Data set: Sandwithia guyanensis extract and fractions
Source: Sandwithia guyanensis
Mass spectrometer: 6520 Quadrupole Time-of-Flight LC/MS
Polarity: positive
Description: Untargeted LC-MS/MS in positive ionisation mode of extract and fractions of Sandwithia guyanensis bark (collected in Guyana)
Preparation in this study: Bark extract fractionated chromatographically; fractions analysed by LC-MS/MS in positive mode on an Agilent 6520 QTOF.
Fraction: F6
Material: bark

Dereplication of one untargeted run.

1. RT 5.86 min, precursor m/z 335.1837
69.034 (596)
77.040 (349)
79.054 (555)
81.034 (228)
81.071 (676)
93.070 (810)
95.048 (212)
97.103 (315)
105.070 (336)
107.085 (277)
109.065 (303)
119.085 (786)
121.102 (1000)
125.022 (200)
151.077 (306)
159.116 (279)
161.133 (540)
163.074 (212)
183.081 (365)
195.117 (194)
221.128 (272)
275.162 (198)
Ion formula C19H27O5+; adduct and structure open. (p = 0.91).
Annotated peaks: 69.034 C4H5O+; 79.054 C6H7+; 81.034 C5H5O+; 93.070 C7H9+; 105.070 C8H9+; 107.085 C8H11+; 109.065 C7H9O+; 119.085 C9H11+; 161.133 C12H17+; 183.081 C13H11O+

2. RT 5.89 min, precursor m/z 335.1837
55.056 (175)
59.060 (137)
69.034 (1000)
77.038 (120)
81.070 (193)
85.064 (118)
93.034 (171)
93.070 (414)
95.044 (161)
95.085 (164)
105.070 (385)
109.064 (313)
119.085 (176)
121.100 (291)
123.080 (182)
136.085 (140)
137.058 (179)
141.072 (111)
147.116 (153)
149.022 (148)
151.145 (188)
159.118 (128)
Ion formula C19H27O5+; adduct and structure open. (p = 0.95).
Ranked candidates for C19H26O5 [M+H]+: 8% CC=CC(=O)OC1CC2OC3C=C(CO)CCC3(C)C1(C)C21CO1; 7% 8-Dihydrotrichothecinol A, CC=CC(=O)OC1C(O)C2OC3C=C(C)CCC3(C)C1(C)C21CO1; 6% CC=CC(=O)OC1C2OC3C=C(C)CCC3(C)C(C)(C1O)C21CO1; 79% not listed
Annotated peaks: 69.034 C4H5O+; 77.038 C6H5+; 81.070 C6H9+; 85.064 C5H9O+; 93.034 C6H5O+; 93.070 C7H9+; 105.070 C8H9+; 109.064 C7H9O+; 119.085 C9H11+; 123.080 C8H11O+; 147.116 C11H15+

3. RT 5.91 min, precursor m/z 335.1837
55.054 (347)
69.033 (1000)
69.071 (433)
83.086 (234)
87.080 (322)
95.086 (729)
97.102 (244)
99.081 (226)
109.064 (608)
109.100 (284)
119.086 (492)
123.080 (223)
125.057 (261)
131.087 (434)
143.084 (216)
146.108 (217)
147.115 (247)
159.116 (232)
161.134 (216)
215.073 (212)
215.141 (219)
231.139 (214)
Ion formula C19H27O5+; adduct and structure open. (p = 0.99).
Ranked candidates for C19H26O5 [M+H]+: 6% 8-Dihydrotrichothecinol A, CC=CC(=O)OC1C(O)C2OC3C=C(C)CCC3(C)C1(C)C21CO1; 6% CC=CC(=O)OC1CC2OC3C=C(CO)CCC3(C)C1(C)C21CO1; 4% CC=CC(=O)OC1C2OC3C=C(C)CCC3(C)C(C)(C1O)C21CO1; 4% Trichothecinol B, CC=CC(=O)OC1CC2OC3C=C(C)C(O)CC3(C)C1(C)C21CO1; 80% not listed
Annotated peaks: 55.054 C4H7+; 69.033 C4H5O+; 69.071 C5H9+; 83.086 C6H11+; 87.080 C5H11O+; 95.086 C7H11+; 97.102 C7H13+; 99.081 C6H11O+; 109.100 C8H13+; 119.086 C9H11+; 123.080 C8H11O+; 159.116 C12H15+; 231.139 C15H19O2+

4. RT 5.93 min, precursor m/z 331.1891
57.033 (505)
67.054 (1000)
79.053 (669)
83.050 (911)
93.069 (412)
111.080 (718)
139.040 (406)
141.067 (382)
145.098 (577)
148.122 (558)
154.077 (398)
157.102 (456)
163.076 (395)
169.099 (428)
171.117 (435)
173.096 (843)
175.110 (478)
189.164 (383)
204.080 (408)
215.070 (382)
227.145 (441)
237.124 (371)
Ion formula C20H27O4+; adduct and structure open. (p = 0.99).
Annotated peaks: 57.033 C3H5O+; 67.054 C5H7+; 83.050 C5H7O+; 93.069 C7H9+; 111.080 C7H11O+; 139.040 C7H7O3+; 157.102 C12H13+; 163.076 C10H11O2+; 171.117 C13H15+; 173.096 C12H13O+; 189.164 C14H21+; 215.070 C13H11O3+

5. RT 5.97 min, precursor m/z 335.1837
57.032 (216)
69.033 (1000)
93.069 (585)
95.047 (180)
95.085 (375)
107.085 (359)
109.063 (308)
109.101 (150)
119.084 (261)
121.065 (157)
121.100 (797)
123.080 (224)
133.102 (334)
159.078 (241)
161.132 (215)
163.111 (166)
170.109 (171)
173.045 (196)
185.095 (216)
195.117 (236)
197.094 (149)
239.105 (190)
Ion formula C19H27O5+; adduct and structure open. (p = 0.92).
Ranked candidates for C19H26O5 [M+H]+: 13% Trichothecinol B, CC=CC(=O)OC1CC2OC3C=C(C)C(O)CC3(C)C1(C)C21CO1; 11% CC=CC(=O)OC1C2OC3C=C(C)CCC3(C)C(C)(C1O)C21CO1; 10% 8-Dihydrotrichothecinol A, CC=CC(=O)OC1C(O)C2OC3C=C(C)CCC3(C)C1(C)C21CO1; 66% not listed
Annotated peaks: 69.033 C4H5O+; 93.069 C7H9+; 95.085 C7H11+; 107.085 C8H11+; 109.101 C8H13+; 121.065 C8H9O+; 123.080 C8H11O+; 133.102 C10H13+; 161.132 C12H17+; 163.111 C11H15O+; 170.109 C13H14+•; 173.045 C7H9O5+

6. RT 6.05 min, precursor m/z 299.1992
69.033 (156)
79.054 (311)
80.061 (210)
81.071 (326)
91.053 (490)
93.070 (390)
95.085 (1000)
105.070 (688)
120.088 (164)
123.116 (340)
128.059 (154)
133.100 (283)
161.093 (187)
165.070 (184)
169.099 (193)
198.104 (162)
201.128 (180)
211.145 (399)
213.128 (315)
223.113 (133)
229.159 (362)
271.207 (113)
Ion formula C20H27O2+; adduct and structure open. (p = 0.99).
Annotated peaks: 69.033 C4H5O+; 79.054 C6H7+; 81.071 C6H9+; 91.053 C7H7+; 93.070 C7H9+; 95.085 C7H11+; 105.070 C8H9+; 133.100 C10H13+; 198.104 C14H14O+•; 201.128 C14H17O+ (C6H10O lost); 213.128 C15H17O+ (C5H10O lost); 229.159 C16H21O+ (C4H6O lost)

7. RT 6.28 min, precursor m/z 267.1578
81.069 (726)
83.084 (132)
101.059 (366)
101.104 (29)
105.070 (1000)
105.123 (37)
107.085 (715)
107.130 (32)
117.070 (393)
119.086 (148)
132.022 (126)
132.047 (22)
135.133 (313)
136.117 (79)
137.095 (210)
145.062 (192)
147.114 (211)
Ion formula C15H23O4+; adduct and structure open. (p = 0.98).
Annotated peaks: 81.069 C6H9+; 101.059 C5H9O2+; 105.070 C8H9+; 107.085 C8H11+; 117.070 C9H9+; 119.086 C9H11+; 137.095 C9H13O+

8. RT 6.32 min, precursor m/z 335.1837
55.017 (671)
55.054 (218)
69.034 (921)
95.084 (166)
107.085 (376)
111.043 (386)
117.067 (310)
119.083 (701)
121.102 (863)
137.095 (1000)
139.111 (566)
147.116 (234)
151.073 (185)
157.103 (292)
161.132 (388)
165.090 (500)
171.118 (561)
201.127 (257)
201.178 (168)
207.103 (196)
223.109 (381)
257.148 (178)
Ion formula C19H27O5+; adduct and structure open. (p = 0.90).
Annotated peaks: 55.017 C3H3O+; 55.054 C4H7+; 69.034 C4H5O+; 107.085 C8H11+; 111.043 C6H7O2+; 137.095 C9H13O+; 139.111 C9H15O+; 147.116 C11H15+; 161.132 C12H17+; 171.118 C13H15+; 201.127 C14H17O+

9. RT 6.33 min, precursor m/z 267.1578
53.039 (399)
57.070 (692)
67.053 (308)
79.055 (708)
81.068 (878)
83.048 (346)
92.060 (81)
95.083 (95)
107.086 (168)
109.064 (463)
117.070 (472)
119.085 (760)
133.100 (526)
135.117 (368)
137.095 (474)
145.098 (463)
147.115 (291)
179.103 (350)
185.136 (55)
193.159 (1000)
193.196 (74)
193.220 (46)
Ion formula C15H23O4+; adduct and structure open. (p = 0.99).
Annotated peaks: 53.039 C4H5+; 57.070 C4H9+; 67.053 C5H7+; 79.055 C6H7+; 107.086 C8H11+; 109.064 C7H9O+; 117.070 C9H9+; 119.085 C9H11+; 135.117 C10H15+; 193.159 C13H21O+ (C2H2O3 lost)

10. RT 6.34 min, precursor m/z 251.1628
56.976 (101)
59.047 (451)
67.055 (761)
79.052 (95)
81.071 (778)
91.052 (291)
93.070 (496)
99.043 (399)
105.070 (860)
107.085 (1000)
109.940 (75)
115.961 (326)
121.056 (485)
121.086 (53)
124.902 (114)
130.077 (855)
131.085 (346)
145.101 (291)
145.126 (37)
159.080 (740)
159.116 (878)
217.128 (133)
Ion formula C15H23O3+; adduct and structure open. (p = 0.98).
Annotated peaks: 67.055 C5H7+; 81.071 C6H9+; 93.070 C7H9+; 99.043 C5H7O2+; 105.070 C8H9+; 107.085 C8H11+; 131.085 C10H11+; 145.101 C11H13+; 159.116 C12H15+ (C3H8O3 lost)

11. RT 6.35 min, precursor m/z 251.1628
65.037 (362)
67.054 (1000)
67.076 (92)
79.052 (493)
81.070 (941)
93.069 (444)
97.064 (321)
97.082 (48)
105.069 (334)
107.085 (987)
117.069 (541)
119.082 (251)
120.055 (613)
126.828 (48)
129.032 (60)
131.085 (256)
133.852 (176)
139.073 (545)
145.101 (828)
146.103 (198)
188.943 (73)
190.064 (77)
Ion formula C15H23O3+; adduct and structure open. (p = 0.99).
Annotated peaks: 67.054 C5H7+; 81.070 C6H9+; 93.069 C7H9+; 97.064 C6H9O+; 107.085 C8H11+; 117.069 C9H9+; 145.101 C11H13+

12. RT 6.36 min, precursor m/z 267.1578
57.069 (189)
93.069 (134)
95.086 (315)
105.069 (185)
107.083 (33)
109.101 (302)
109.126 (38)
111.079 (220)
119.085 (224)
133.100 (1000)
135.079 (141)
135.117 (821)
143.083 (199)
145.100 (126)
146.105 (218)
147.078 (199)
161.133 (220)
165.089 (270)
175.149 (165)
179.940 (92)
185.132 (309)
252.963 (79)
Ion formula C15H23O4+; adduct and structure open. (p = 1.00).
Annotated peaks: 57.069 C4H9+; 95.086 C7H11+; 109.101 C8H13+; 119.085 C9H11+; 133.100 C10H13+; 135.117 C10H15+; 145.100 C11H13+; 161.133 C12H17+; 175.149 C13H19+ (C2H4O4 lost); 185.132 C14H17+ (CH6O4 lost)

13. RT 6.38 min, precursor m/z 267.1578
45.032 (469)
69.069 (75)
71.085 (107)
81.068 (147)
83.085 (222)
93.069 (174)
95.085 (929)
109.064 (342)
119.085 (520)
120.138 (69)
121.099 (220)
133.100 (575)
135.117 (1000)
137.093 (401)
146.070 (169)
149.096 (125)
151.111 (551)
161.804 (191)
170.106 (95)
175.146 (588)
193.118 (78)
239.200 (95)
Ion formula C15H23O4+; adduct and structure open. (p = 0.99).
Annotated peaks: 71.085 C5H11+; 83.085 C6H11+; 93.069 C7H9+; 95.085 C7H11+; 119.085 C9H11+; 135.117 C10H15+; 149.096 C10H13O+; 151.111 C10H15O+

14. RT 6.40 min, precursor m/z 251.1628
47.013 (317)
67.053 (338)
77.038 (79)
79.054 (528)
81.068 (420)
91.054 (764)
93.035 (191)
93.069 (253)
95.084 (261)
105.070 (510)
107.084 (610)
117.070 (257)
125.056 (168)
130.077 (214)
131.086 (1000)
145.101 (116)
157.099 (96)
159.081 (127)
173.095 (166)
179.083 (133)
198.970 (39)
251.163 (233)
Ion formula C15H23O3+; adduct and structure open. (p = 1.00).
Ranked candidates for C15H22O3 [M+H]+: 13% Arbusculin A, C=C1C(=O)OC2C1CCC1(C)CCCC(C)(O)C21; 87% not listed
Annotated peaks: 47.013 CH3O2+; 67.053 C5H7+; 77.038 C6H5+; 79.054 C6H7+; 91.054 C7H7+; 93.069 C7H9+; 105.070 C8H9+; 117.070 C9H9+; 130.077 C10H10+•; 131.086 C10H11+; 145.101 C11H13+; 251.163 C15H23O3+ precursor

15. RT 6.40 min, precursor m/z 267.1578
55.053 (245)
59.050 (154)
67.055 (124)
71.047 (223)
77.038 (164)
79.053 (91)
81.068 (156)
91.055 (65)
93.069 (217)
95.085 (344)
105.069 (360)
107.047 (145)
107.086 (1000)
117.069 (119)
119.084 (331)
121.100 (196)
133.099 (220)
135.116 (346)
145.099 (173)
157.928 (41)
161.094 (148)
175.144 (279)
Ion formula C15H23O4+; adduct and structure open. (p = 1.00).
Annotated peaks: 55.053 C4H7+; 59.050 C3H7O+; 67.055 C5H7+; 77.038 C6H5+; 93.069 C7H9+; 95.085 C7H11+; 105.069 C8H9+; 107.086 C8H11+; 117.069 C9H9+

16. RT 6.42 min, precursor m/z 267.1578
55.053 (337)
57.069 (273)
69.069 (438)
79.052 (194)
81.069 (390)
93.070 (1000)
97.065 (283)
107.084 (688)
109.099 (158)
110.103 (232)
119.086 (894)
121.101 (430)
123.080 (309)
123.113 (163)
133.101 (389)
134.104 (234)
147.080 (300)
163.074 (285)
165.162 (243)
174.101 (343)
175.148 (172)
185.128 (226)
Ion formula C15H23O4+; adduct and structure open. (p = 1.00).
Annotated peaks: 55.053 C4H7+; 69.069 C5H9+; 93.070 C7H9+; 97.065 C6H9O+; 119.086 C9H11+; 123.080 C8H11O+; 133.101 C10H13+; 147.080 C10H11O+; 175.148 C13H19+ (C2H4O4 lost)

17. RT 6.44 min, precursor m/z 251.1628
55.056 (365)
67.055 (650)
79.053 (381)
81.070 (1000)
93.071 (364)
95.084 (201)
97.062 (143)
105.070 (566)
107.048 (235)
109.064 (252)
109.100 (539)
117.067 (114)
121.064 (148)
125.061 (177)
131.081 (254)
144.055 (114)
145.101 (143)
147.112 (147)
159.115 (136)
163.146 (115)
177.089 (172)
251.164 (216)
Ion formula C15H23O3+; adduct and structure open. (p = 1.00).
Ranked candidates for C15H22O3 [M+H]+: 7% Arbusculin A, C=C1C(=O)OC2C1CCC1(C)CCCC(C)(O)C21; 3% FS-1, CC1=CC(O)C(C)(C2(C)CC(=O)C=C2CO)CC1; 90% not listed
Annotated peaks: 67.055 C5H7+; 79.053 C6H7+; 81.070 C6H9+; 93.071 C7H9+; 105.070 C8H9+; 109.064 C7H9O+; 121.064 C8H9O+; 125.061 C7H9O2+; 145.101 C11H13+; 251.164 C15H23O3+ precursor

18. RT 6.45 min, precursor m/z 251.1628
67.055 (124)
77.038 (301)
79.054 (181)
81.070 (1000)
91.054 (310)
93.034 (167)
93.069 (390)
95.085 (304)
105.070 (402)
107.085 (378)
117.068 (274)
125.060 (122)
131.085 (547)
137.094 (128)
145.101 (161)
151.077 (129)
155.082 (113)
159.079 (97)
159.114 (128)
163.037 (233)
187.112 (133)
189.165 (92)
Ion formula C15H23O3+; adduct and structure open. (p = 1.00).
Annotated peaks: 77.038 C6H5+; 79.054 C6H7+; 81.070 C6H9+; 91.054 C7H7+; 93.034 C6H5O+; 93.069 C7H9+; 95.085 C7H11+; 105.070 C8H9+; 107.085 C8H11+; 125.060 C7H9O2+; 131.085 C10H11+; 145.101 C11H13+; 187.112 C13H15O+ (C2H8O2 lost)

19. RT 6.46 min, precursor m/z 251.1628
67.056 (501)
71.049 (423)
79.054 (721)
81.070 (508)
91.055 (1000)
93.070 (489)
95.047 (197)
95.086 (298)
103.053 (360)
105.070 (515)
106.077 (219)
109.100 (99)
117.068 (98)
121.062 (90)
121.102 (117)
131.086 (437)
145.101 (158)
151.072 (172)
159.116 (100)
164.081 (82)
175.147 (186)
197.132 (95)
Likely formula C15H22O3 ([M+H]+, ion C15H23O3+). (p = 0.91).
Annotated peaks: 71.049 C4H7O+; 79.054 C6H7+; 81.070 C6H9+; 91.055 C7H7+; 93.070 C7H9+; 95.086 C7H11+; 105.070 C8H9+; 106.077 C8H10+•; 131.086 C10H11+; 145.101 C11H13+; 175.147 C13H19+ (C2H4O3 lost); 197.132 C15H17+ (3 H2O lost)

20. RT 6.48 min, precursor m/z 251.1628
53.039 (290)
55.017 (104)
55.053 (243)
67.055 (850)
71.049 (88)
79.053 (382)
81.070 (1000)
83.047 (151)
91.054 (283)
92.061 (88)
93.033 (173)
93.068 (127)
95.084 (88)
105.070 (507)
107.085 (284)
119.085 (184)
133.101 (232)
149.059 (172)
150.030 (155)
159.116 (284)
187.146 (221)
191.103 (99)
Ion formula C15H23O3+; adduct and structure open. (p = 1.00).
Annotated peaks: 53.039 C4H5+; 55.053 C4H7+; 67.055 C5H7+; 71.049 C4H7O+; 79.053 C6H7+; 81.070 C6H9+; 91.054 C7H7+; 93.033 C6H5O+; 105.070 C8H9+; 107.085 C8H11+; 119.085 C9H11+; 133.101 C10H13+; 149.059 C9H9O2+; 159.116 C12H15+ (C3H8O3 lost)
